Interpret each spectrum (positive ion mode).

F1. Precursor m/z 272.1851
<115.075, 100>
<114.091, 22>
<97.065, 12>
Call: Ion formula C14H26NO4+; adduct and structure open. Elutes at 3.5 min.

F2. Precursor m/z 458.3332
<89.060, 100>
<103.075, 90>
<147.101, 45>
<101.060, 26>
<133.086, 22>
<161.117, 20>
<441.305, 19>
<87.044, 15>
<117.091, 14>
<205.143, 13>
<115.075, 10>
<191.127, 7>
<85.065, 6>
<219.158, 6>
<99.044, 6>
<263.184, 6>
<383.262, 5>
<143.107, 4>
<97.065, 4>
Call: Main product ions: 147.101 C7H15O3+, 103.075 C5H11O2+, 89.060 C4H9O2+. Ion C21H48NO9+, likely [M+NH4]+ of C21H44O9; structure open. Likely class: Organooxygen compounds. Elutes at 3.5 min.

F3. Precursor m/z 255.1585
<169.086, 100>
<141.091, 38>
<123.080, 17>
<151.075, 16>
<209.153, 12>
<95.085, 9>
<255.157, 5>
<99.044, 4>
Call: Ion formula C14H23O4+; adduct and structure open. Elutes at 3.5 min.

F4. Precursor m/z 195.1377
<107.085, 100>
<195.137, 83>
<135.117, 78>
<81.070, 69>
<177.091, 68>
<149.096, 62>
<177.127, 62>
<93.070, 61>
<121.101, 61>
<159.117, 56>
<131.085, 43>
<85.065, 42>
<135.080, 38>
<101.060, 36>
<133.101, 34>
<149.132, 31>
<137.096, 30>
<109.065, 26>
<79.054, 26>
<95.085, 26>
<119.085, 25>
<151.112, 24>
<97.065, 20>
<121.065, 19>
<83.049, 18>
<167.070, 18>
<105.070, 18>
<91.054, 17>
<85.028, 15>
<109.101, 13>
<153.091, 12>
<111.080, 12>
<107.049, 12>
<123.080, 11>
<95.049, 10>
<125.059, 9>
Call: Fragments: 177.127 C12H17O+, 149.096 C10H13O+, 135.117 C10H15+, 107.085 C8H11+, 93.070 C7H9+, 81.070 C6H9+. Ion formula C12H19O2+; adduct and structure open. Elutes at 3.5 min.

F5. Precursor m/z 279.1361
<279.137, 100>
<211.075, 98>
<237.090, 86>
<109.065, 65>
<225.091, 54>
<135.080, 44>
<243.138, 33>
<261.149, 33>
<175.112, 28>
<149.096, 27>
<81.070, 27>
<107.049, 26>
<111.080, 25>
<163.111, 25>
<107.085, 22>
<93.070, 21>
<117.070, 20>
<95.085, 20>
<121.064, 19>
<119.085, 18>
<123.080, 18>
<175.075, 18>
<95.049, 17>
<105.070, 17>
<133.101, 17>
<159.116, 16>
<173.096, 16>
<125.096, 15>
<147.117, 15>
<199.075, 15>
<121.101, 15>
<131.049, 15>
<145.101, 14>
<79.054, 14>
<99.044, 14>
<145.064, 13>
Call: Ion formula C19H19O2+; adduct and structure open. Elutes at 3.5 min.
Chance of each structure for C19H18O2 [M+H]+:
- Oc1ccc2cc1-c1cc(ccc1O)CCC=CC=CC2 (0.15)
- Oc1ccc2cc1Oc1ccc(cc1)CCC=CC=CC2 (0.04)
- not listed (0.81)

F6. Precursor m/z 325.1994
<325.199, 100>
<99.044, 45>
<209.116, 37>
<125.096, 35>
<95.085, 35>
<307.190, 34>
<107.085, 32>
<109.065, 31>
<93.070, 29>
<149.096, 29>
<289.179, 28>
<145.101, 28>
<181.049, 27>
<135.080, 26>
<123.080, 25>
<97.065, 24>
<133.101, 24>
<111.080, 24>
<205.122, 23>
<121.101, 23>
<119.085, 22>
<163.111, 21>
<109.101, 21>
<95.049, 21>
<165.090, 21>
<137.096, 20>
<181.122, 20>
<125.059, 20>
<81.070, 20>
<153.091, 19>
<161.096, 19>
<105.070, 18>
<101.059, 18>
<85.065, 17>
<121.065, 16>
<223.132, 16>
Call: Ion formula C18H29O5+; adduct and structure open. Elutes at 3.5 min.

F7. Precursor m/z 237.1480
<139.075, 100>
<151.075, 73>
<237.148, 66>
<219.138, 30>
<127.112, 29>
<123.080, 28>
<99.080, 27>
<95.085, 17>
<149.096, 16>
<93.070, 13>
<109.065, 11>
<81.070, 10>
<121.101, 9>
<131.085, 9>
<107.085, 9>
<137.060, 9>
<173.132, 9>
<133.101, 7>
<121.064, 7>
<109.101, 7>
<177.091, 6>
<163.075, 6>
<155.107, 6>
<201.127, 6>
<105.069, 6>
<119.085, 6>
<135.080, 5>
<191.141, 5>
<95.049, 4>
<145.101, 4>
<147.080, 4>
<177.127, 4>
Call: Ion formula C14H21O3+; adduct and structure open. Elutes at 3.5 min.

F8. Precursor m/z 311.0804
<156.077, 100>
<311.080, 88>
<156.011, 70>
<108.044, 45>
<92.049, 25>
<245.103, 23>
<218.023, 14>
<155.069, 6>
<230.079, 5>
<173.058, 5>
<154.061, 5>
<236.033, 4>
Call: Level 2: Sulfadimethoxine | C12H14N4O4S | [M+H]+ | COc1cc(NS(=O)(=O)c2ccc(N)cc2)nc(OC)n1 Ambiguous: Sulfadoxine (COc1ncnc(NS(=O)(=O)c2ccc(N)cc2)c1OC) fits too. Elutes at 3.5 min.

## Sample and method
Species named by the depositors: Homo sapiens
Acquired on: Q Exactive
Material: surface swab
Extract: ethanol
Setting: house
Study: Homechem LCMS data
MassIVE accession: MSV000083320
